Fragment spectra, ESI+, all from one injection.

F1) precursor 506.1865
85.029 <131> <C4H5O2+>
97.029 <97> <C5H5O2+>
136.076 <91> <C8H10NO+>
182.082 <189> <C9H12NO3+>
194.082 <176> <C10H12NO3+>
260.093 <179> <C14H14NO4+>
280.119 <276> <C14H18NO5+>
308.114 <724> <C15H18NO6+>
326.125 <1000> <C15H20NO7+>
506.190 <120> <C21H32NO13+ (precursor)>
ID: The ion is C21H32NO13+. (p = 1.00). tR 243 s.

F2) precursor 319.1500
72.082 <109> <C4H10N+>
86.097 <74> <C5H12N+>
98.097 <86> <C6H12N+>
132.103 <73> <C6H14NO2+>
144.102 <1000> <C7H14NO2+>
204.100 <71>
273.146 <75> <C12H21N2O5+ (CH2O2 lost)>
283.051 <66>
301.062 <135>
301.143 <130>
ID: Ion C13H23N2O7+, likely [M+H]+ of C13H22N2O7; structure open. Likely class: Carboxylic acids and derivatives. (p = 0.94). tR 231 s.

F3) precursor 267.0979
84.045 <51> <C4H6NO+>
122.061 <671> <C7H8NO+>
138.055 <50> <C7H8NO2+>
150.092 <69> <C9H12NO+>
176.071 <55> <C10H10NO2+ (C2H5NO3 lost)>
205.098 <173> <C11H13N2O2+ (CH2O3 lost)>
221.129 <377>
249.088 <543> <C12H13N2O4+ (H2O lost)>
249.124 <78>
267.098 <1000> <C12H15N2O5+ (precursor)>
ID: The ion is C12H15N2O5+. (p = 0.99). tR 242 s.

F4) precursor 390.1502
84.045 <137> <C4H6NO+>
86.097 <621> <C5H12N+>
130.050 <78> <C5H8NO3+>
132.102 <1000> <C6H14NO2+>
148.061 <66> <C5H10NO4+>
195.077 <31>
213.087 <32>
241.083 <191> <C10H13N2O5+>
259.093 <139> <C10H15N2O6+>
372.131 <32>
ID: Ion C15H24N3O9+, likely [M+H]+ of C15H23N3O9; structure open. (p = 0.80). tR 228 s.

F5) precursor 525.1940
102.056 <121> <C4H8NO2+>
110.072 <504> <C5H8N3+>
130.051 <168> <C5H8NO3+>
156.077 <1000> <C6H10N3O2+>
226.072 <285> <C10H12NO5+>
244.082 <143> <C8H12N4O5+•>
249.100 <124> <C11H13N4O3+>
267.109 <200>
375.148 <114> <C9H23N6O10+>
419.119 <120> <C13H19N6O10+>
ID: The ion is C21H29N6O10+. Likely class: Polypeptides. (p = 0.98). tR 230 s.

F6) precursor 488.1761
85.029 <204> <C4H5O2+>
132.102 <175> <C6H14NO2+>
136.076 <193> <C8H10NO+>
165.055 <203> <C9H9O3+>
182.082 <339> <C9H12NO3+>
194.082 <188> <C10H12NO3+>
260.092 <274> <C14H14NO4+>
280.119 <400> <C14H18NO5+>
308.114 <949> <C15H18NO6+>
326.125 <1000> <C15H20NO7+>
ID: The ion is C21H30NO12+. (p = 1.00). tR 245 s.

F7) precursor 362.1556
72.082 <775> <C4H10N+>
102.056 <155> <C4H8NO2+>
130.087 <1000> <C6H12NO2+>
187.072 <138> <C7H11N2O4+>
200.051 <150>
201.124 <546> <C9H17N2O3+>
218.061 <210>
229.119 <151> <C10H17N2O4+>
245.078 <393> <C9H13N2O6+>
362.151 <232>
ID: Ion C14H24N3O8+, likely [M+H]+ of C14H23N3O8; structure open. (p = 0.96). tR 227 s.

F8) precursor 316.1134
70.066 <179> <C4H8N+>
84.045 <1000> <C4H6NO+>
130.050 <379> <C5H8NO3+>
142.050 <307> <C6H8NO3+>
167.082 <178> <C8H11N2O2+>
187.072 <270> <C7H11N2O4+>
195.077 <427> <C9H11N2O3+>
213.088 <222> <C9H13N2O4+>
223.072 <185> <C10H11N2O4+ (C2H7NO3 lost)>
241.083 <294> <C10H13N2O5+ (C2H5NO2 lost)>
ID: Ion C12H18N3O7+, likely [M+H]+ of C12H17N3O7; structure open. (p = 0.76). tR 232 s.

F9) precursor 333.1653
86.097 <674> <C5H12N+>
118.087 <217> <C5H12NO2+>
132.102 <1000> <C6H14NO2+>
152.071 <195> <C8H10NO2+>
154.087 <237> <C8H12NO2+>
170.082 <350> <C8H12NO3+>
171.085 <321>
189.124 <229> <C8H17N2O3+>
267.135 <624> <C13H19N2O4+ (CH6O3 lost)>
315.121 <228>
ID: Ion formula probably C14H25N2O7+. (p = 0.82). tR 233 s.

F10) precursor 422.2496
84.082 <272> <C5H10N+>
95.050 <97> <C6H7O+>
195.150 <115> <C11H19N2O+>
225.124 <108> <C11H17N2O3+>
241.156 <929> <C12H21N2O3+>
243.171 <150> <C12H23N2O3+>
338.208 <1000> <C17H28N3O4+ (CH8O4 lost)>
368.219 <156> <C18H30N3O5+ (3 H2O lost)>
386.231 <97> <C18H32N3O6+ (2 H2O lost)>
404.159 <97>
ID: Ion C18H36N3O8+, likely [M+H]+ of C18H35N3O8; structure open. Likely class: Carboxylic acids and derivatives. (p = 0.90). tR 236 s.

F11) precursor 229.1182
86.061 <519> <C4H8NO+>
97.029 <133> <C5H5O2+>
98.061 <502> <C5H8NO+>
109.029 <61> <C6H5O2+>
142.087 <110> <C7H12NO2+ (C3H5NO2 lost)>
182.082 <353> <C9H12NO3+ (CH5NO lost)>
183.113 <56> <C9H15N2O2+ (CH2O2 lost)>
194.082 <1000> <C10H12NO3+ (H2O + NH3 lost)>
212.092 <366> <C10H14NO4+ (NH3 lost)>
229.115 <54>
ID: The ion is C10H17N2O4+. (p = 1.00). tR 236 s.

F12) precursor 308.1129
97.029 <498> <C5H5O2+>
107.050 <373> <C7H7O+>
123.045 <254> <C7H7O2+>
143.058 <266>
144.066 <377> <C6H10NO3+>
147.045 <206> <C9H7O2+>
165.055 <555> <C9H9O3+>
214.087 <246> <C13H12NO2+ (C2H6O4 lost)>
262.106 <338>
308.114 <1000> <C15H18NO6+ (precursor)>
ID: The ion is C15H18NO6+. Likely class: Carboxylic acids and derivatives. (p = 1.00) May be an in-source fragment of F6. tR 246 s.

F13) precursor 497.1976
84.045 <123> <C4H6NO+>
98.060 <50> <C5H8NO+>
126.056 <1000> <C6H8NO2+>
138.055 <972> <C7H8NO2+>
144.066 <200> <C6H10NO3+>
168.066 <526> <C8H10NO3+>
186.077 <464> <C8H12NO4+>
204.088 <133> <C8H14NO5+ HexNAc oxonium>
220.941 <47>
276.109 <323> <C11H18NO7+ from *C1C(CO)OC(O)C(NC(C)=O)C1OC(C)C(=O)O>
ID: [M+H]+, C19H32N2O13, CC(=O)NC1C(OC2C(CO)OC(O)C(NC(C)=O)C2OC(C)C(=O)O)OC(CO)C(O)C1O, (NAG)(NAM)-None [level 2]. Compound class: Organic oxygen compounds / Organooxygen compounds. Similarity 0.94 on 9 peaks. tR 234 s.

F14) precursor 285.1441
70.066 <197> <C4H8N+>
142.087 <80> <C7H12NO2+>
153.102 <76> <C8H13N2O+>
198.077 <87> <C9H12NO4+ (C4H9NO lost)>
239.104 <87> <C11H15N2O4+ (C2H6O lost)>
241.082 <90> <C10H13N2O5+ (C3H8 lost)>
267.102 <105>
267.133 <100>
268.082 <107>
285.147 <1000> <C13H21N2O5+ (precursor)>
ID: The ion is C13H21N2O5+. Another ion of the same compound would help confirm this. (p = 0.96). tR 231 s.

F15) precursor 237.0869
84.045 <38> <C4H6NO+>
108.045 <167> <C6H6NO+>
109.029 <9>
126.055 <12> <C6H8NO2+>
130.050 <265> <C5H8NO3+>
146.060 <15> <C9H8NO+ (C2H5NO3 lost)>
177.103 <15>
191.082 <149> <C10H11N2O2+ (CH2O2 lost)>
192.066 <20> <C10H10NO3+ (CH3NO lost)>
237.088 <1000> <C11H13N2O4+ (precursor)>
ID: Ion C11H13N2O4+, likely [M+H]+ of C11H12N2O4; structure open. Likely class: Carboxylic acids and derivatives. (p = 0.76). tR 239 s.

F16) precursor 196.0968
136.076 <125> <C8H10NO+ (C2H4O2 lost)>
150.092 <47> <C9H12NO+ (CH2O2 lost)>
178.087 <428> <C10H12NO2+ (H2O lost)>
196.097 <1000> <C10H14NO3+ (precursor)>
ID: The ion is C10H14NO3+. (p = 1.00). tR 242 s.

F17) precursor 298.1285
70.066 <154> <C4H8N+>
84.045 <241> <C4H6NO+>
130.050 <98> <C5H8NO3+>
136.076 <158> <C8H10NO+>
137.046 <128>
148.076 <120> <C9H10NO+>
187.072 <211>
280.119 <750> <C14H18NO5+ (H2O lost)>
281.117 <80>
298.130 <1000> <C14H20NO6+ (precursor)>
ID: The ion is C14H20NO6+. (p = 0.93). tR 245 s.

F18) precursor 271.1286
70.066 <139> <C4H8N+>
122.061 <98> <C7H8NO+>
128.071 <505> <C6H10NO2+>
140.071 <388> <C7H10NO2+>
225.094 <162>
235.108 <83> <C12H15N2O3+ (2 H2O lost)>
253.084 <122>
253.119 <207> <C12H17N2O4+ (H2O lost)>
254.115 <175>
271.130 <1000> <C12H19N2O5+ (precursor)>
ID: The ion is C12H19N2O5+. (p = 0.99). tR 232 s.

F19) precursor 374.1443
70.066 <205> <C4H8N+>
84.045 <141> <C4H6NO+>
128.071 <152> <C6H10NO2+>
212.092 <217> <C10H14NO4+>
242.080 <162> <C11H14O6+•>
301.063 <119>
302.065 <132> <C12H14O9+•>
338.128 <172>
356.136 <561> <C16H22NO8+ (H2O lost)>
374.146 <1000> <C16H24NO9+ (precursor)>
ID: Formula C16H23NO9 ([M+H]+), rings plus double bonds: 6. No structure assigned. tR 242 s.

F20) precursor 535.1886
84.045 <139> <C4H6NO+>
102.055 <215> <C4H8NO2+>
130.050 <375> <C5H8NO3+>
148.061 <1000> <C5H10NO4+>
196.060 <114> <C7H8N4O3+•>
214.072 <236> <C9H12NO5+>
241.082 <186> <C10H13N2O5+>
259.094 <199> <C10H15N2O6+>
277.104 <475> <C10H17N2O7+>
301.062 <135>
ID: Ion C20H31N4O13+, likely [M+H]+ of C20H30N4O13; structure open. (p = 0.98). tR 241 s.
Ranked candidates for C20H30N4O13 [M+H]+: NC(CCC(=O)NC(CCC(=O)NC(CCC(=O)NC(CCC(=O)O)C(=O)O)C(=O)O)C(=O)O)C(=O)O (in silico) 15%; NC(CCC(=O)NC(CCC(=O)NC(CCC(=O)O)C(=O)NC(CCC(=O)O)C(=O)O)C(=O)O)C(=O)O 14%; NC(CCC(=O)NC(CCC(=O)O)C(=O)NC(CCC(=O)NC(CCC(=O)O)C(=O)O)C(=O)O)C(=O)O 10%; none of these 61%

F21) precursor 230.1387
86.061 <97> <C4H8NO+>
86.097 <118> <C5H12N+>
98.061 <85> <C5H8NO+>
98.097 <185> <C6H12N+>
128.107 <64> <C7H14NO+>
182.082 <60> <C9H12NO3+ (C2H8O lost)>
194.082 <123>
212.092 <63>
212.128 <52> <C11H18NO3+ (H2O lost)>
230.139 <1000> <C11H20NO4+ (precursor)>
ID: The ion is C11H20NO4+. (p = 0.99). tR 247 s.

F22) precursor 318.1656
72.082 <383> <C4H10N+>
86.097 <76> <C5H12N+>
130.050 <86> <C5H8NO3+>
143.118 <1000> <C7H15N2O+>
144.102 <738> <C7H14NO2+>
148.061 <272> <C5H10NO4+>
171.113 <209> <C8H15N2O2+>
247.130 <60> <C10H19N2O5+ (C3H5NO lost)>
301.062 <71>
318.161 <94>
ID: Ion C13H24N3O6+, likely [M+H]+ of C13H23N3O6; structure open. (p = 1.00). tR 239 s.

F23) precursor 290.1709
72.082 <413> <C4H10N+>
120.066 <86> <C4H10NO3+>
130.087 <87> <C6H12NO2+>
143.118 <1000> <C7H15N2O+>
171.113 <176> <C8H15N2O2+>
201.124 <70> <C9H17N2O3+ (C3H7NO2 lost)>
218.102 <123>
236.113 <106>
254.123 <109>
272.134 <277>
ID: Ion C12H24N3O5+, likely [M+H]+ of C12H23N3O5; structure open. (p = 0.99). tR 243 s.

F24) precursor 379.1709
86.061 <84> <C4H8NO+>
86.097 <92> <C5H12N+>
132.103 <164> <C6H14NO2+>
182.082 <272> <C9H12NO3+>
194.082 <642> <C10H12NO3+>
204.123 <65> <C9H18NO4+>
212.093 <438> <C10H14NO4+>
230.103 <1000> <C10H16NO5+>
343.158 <65>
379.170 <87> <C15H27N2O9+ (precursor)>
ID: Best formula C15H26N2O9 as [M+H]+; not identified further. tR 229 s.

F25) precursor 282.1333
121.065 <1000> <C8H9O+>
122.069 <34>
144.066 <56> <C6H10NO3+>
150.092 <129> <C9H12NO+>
162.077 <150> <C6H12NO4+>
236.092 <41> <C12H14NO4+ (C2H6O lost)>
264.124 <79> <C14H18NO4+ (H2O lost)>
282.134 <822> <C14H20NO5+ (precursor)>
ID: The ion is C14H20NO5+. (p = 1.00). tR 242 s.

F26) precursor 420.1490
73.029 <218> <C3H5O2+>
85.029 <157> <C4H5O2+>
86.097 <119> <C5H12N+>
97.029 <156> <C5H5O2+>
108.045 <181> <C6H6NO+>
115.040 <155> <C5H7O3+>
126.056 <1000> <C6H8NO2+>
132.102 <208> <C6H14NO2+>
288.108 <103>
420.148 <112> <C17H26NO11+ (precursor)>
ID: The ion is C17H26NO11+. (p = 1.00). tR 231 s.

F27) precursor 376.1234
97.029 <365> <C5H5O2+>
130.050 <1000>
137.060 <272> <C8H9O2+>
144.066 <119>
180.066 <217> <C9H10NO3+>
214.108 <150> <C10H16NO4+>
226.072 <911> <C10H12NO5+>
244.083 <177> <C10H14NO6+>
270.099 <128> <C12H16NO6+>
358.152 <314>
ID: Precursor ion composition C15H22NO10+; no structure assigned. tR 247 s.

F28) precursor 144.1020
56.050 <61> <C3H6N+ (C4H8O2 lost)>
69.071 <539> <C5H9+ (C2H5NO2 lost)>
71.050 <155> <C4H7O+ (C3H7NO lost)>
76.040 <325> <C2H6NO2+ (C5H8 lost)>
88.040 <75> <C3H6NO2+ (C4H8 lost)>
98.061 <95> <C5H8NO+ (C2H6O lost)>
98.097 <1000> <C6H12N+ (CH2O2 lost)>
99.045 <576> <C5H7O2+ (C2H7N lost)>
127.040 <172>
144.102 <627> <C7H14NO2+ (precursor)>
ID: The ion is C7H14NO2+. Likely class: Carboxylic acids and derivatives. (p = 1.00). tR 242 s.

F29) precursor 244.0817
70.066 <256> <C4H8N+>
84.045 <269> <C4H6NO+>
97.029 <645> <C5H5O2+>
116.071 <341> <C5H10NO2+>
130.050 <1000> <C5H8NO3+>
158.093 <444>
180.066 <430> <C9H10NO3+ (CH2O2 + H2O lost)>
226.072 <550> <C10H12NO5+ (H2O lost)>
226.107 <182>
244.082 <507> <C10H14NO6+ (precursor)>
ID: The ion is C10H14NO6+. Likely class: Carboxylic acids and derivatives. (p = 0.99). tR 239 s.

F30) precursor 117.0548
57.034 <1000> <C3H5O+ (C2H4O2 lost)>
61.029 <188> <C2H5O2+ (C3H4O lost)>
72.082 <95>
117.055 <315> <C5H9O3+ (precursor)>
ID: The ion is C5H9O3+. (p = 1.00). tR 234 s.

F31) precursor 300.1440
96.045 <31>
121.065 <384> <C8H9O+>
150.092 <67> <C9H12NO+>
162.077 <81> <C6H12NO4+>
264.124 <53> <C14H18NO4+ (2 H2O lost)>
282.134 <1000> <C14H20NO5+ (H2O lost)>
283.138 <69>
ID: Ion C14H22NO6+, likely [M+H]+ of C14H21NO6; structure open. (p = 0.99). tR 245 s.
Ranked candidates for C14H21NO6 [M+H]+: Oc1ccc(CCNCC2(O)OCC(O)C(O)C2O)cc1 (in silico) 6%; OCC1OC(O)(CNCCc2ccc(O)cc2)C(O)C1O (in silico) 5%; none of these 89%

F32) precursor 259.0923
84.045 <1000> <C4H6NO+>
102.056 <70> <C4H8NO2+>
130.050 <409> <C5H8NO3+>
148.061 <300> <C5H10NO4+>
167.082 <46> <C8H11N2O2+ (C2H4O4 lost)>
195.077 <72> <C9H11N2O3+ (CH2O2 + H2O lost)>
213.088 <36>
241.083 <139> <C10H13N2O5+ (H2O lost)>
ID: The ion is C10H15N2O6+. (p = 1.00). tR 239 s.

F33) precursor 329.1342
72.082 <402> <C4H10N+>
97.029 <395> <C5H5O2+>
168.066 <1000> <C8H10NO3+>
185.093 <399> <C8H13N2O3+>
186.077 <755> <C8H12NO4+>
283.052 <335>
283.093 <411> <C12H15N2O6+ (C2H6O lost)>
283.129 <327> <C13H19N2O5+ (CH2O2 lost)>
311.126 <532> <C14H19N2O6+ (H2O lost)>
329.138 <898> <C14H21N2O7+ (precursor)>
ID: Ion formula probably C14H21N2O7+. (p = 0.52). tR 230 s.

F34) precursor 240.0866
84.045 <272> <C4H6NO+>
119.050 <56> <C8H7O+>
123.045 <148> <C7H7O2+>
129.066 <55>
130.050 <92> <C5H8NO3+>
147.045 <107> <C9H7O2+ (C2H7NO3 lost)>
148.076 <245> <C9H10NO+ (C2H4O4 lost)>
165.055 <336> <C9H9O3+ (C2H5NO2 lost)>
194.082 <1000> <C10H12NO3+ (CH2O2 lost)>
240.088 <111> <C11H14NO5+ (precursor)>
ID: The ion is C11H14NO5+. Likely class: Carboxylic acids and derivatives. (p = 1.00). tR 246 s.

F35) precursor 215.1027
109.077 <72> <C6H9N2+>
125.071 <117> <C6H9N2O+ (C3H6O3 lost)>
135.056 <132> <C7H7N2O+ (C2H8O3 lost)>
137.071 <1000> <C7H9N2O+ (C2H6O3 lost)>
140.035 <159> <C6H6NO3+ (C3H9NO lost)>
151.087 <121> <C8H11N2O+ (CH2O2 + H2O lost)>
161.072 <120> <C9H9N2O+ (3 H2O lost)>
179.082 <547> <C9H11N2O2+ (2 H2O lost)>
197.093 <309> <C9H13N2O3+ (H2O lost)>
215.103 <564> <C9H15N2O4+ (precursor)>
ID: Ion C9H15N2O4+, likely [M+H]+ of C9H14N2O4; structure open. (p = 1.00). tR 247 s.
Ranked candidates for C9H14N2O4 [M+H]+: 1-(5-methylpyrazin-2-yl)butane-1,2,3,4-tetrol, Cc1cnc(C(O)C(O)C(O)CO)cn1 13%; 1-(6-methylpyrazin-2-yl)butane-1,2,3,4-tetrol, Cc1cncc(C(O)C(O)C(O)CO)n1 12%; none of these 75%

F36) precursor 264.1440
86.097 <197> <C5H12N+>
87.045 <197> <C4H7O2+>
97.029 <195> <C5H5O2+>
121.065 <178> <C8H9O+>
132.102 <333> <C6H14NO2+>
200.129 <351> <C10H18NO3+ (CH2O2 + H2O lost)>
218.140 <1000> <C10H20NO4+ (CH2O2 lost)>
228.125 <210> <C11H18NO4+ (2 H2O lost)>
246.135 <206> <C11H20NO5+ (H2O lost)>
264.145 <385> <C11H22NO6+ (precursor)>
ID: Ion C11H22NO6+, likely [M+H]+ of C11H21NO6; structure open. Likely class: Carboxylic acids and derivatives. (p = 0.97). tR 244 s.
Ranked candidates for C11H21NO6 [M+H]+: CC(C)CC(NCC(=O)C(O)C(O)CO)C(=O)O 27%; none of these 73%

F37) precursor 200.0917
84.045 <99> <C4H6NO+>
90.056 <76> <C3H8NO2+>
126.092 <103> <C7H12NO+ (C2H2O3 lost)>
128.951 <138>
154.087 <1000> <C8H12NO2+ (CH2O2 lost)>
156.078 <75>
177.035 <124>
182.081 <95> <C9H12NO3+ (H2O lost)>
182.118 <167>
200.093 <616> <C9H14NO4+ (precursor)>
ID: The ion is C9H14NO4+. (p = 1.00). tR 244 s.

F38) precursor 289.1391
175.087 <68> <C10H11N2O+>
189.103 <33> <C11H13N2O+>
193.098 <51> <C10H13N2O2+ (C2H8O4 lost)>
205.098 <22> <C11H13N2O2+ (CH8O4 lost)>
211.109 <42> <C10H15N2O3+ (C2H6O3 lost)>
217.098 <145> <C12H13N2O2+ (H8O4 lost)>
235.108 <118> <C12H15N2O3+ (3 H2O lost)>
253.119 <123> <C12H17N2O4+ (2 H2O lost)>
271.130 <283> <C12H19N2O5+ (H2O lost)>
289.140 <1000> <C12H21N2O6+ (precursor)>
ID: Ion C12H21N2O6+, likely [M+H]+ of C12H20N2O6; structure open. (p = 0.99). tR 236 s.
Ranked candidates for C12H20N2O6 [M+H]+: 4-[6-(2,3,4-trihydroxybutyl)pyrazin-2-yl]butane-1,2,3-triol, OCC(O)C(O)Cc1cncc(CC(O)C(O)CO)n1 13%; 1-[5-(3,4-dihydroxybutyl)pyrazin-2-yl]butane-1,2,3,4-tetrol, OCC(O)CCc1cnc(C(O)C(O)C(O)CO)cn1 9%; 4-[5-(2,3,4-trihydroxybutyl)pyrazin-2-yl]butane-1,2,3-triol, OCC(O)C(O)Cc1cnc(CC(O)C(O)CO)cn1 (in silico) 6%; 1-[5-(4,4-dihydroxybutyl)pyrazin-2-yl]butane-1,2,3,4-tetrol, OCC(O)C(O)C(O)c1cnc(CCCC(O)O)cn1 3%; none of these 69%

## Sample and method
Source given for the study: cereal vinegar sediment (food)
MS platform: Q Exactive HF-X
Sample: extract: 80% methanol; material: cereal vinegar sediment; method: positive mode, HSS T3, Q Exactive HF-X
Study: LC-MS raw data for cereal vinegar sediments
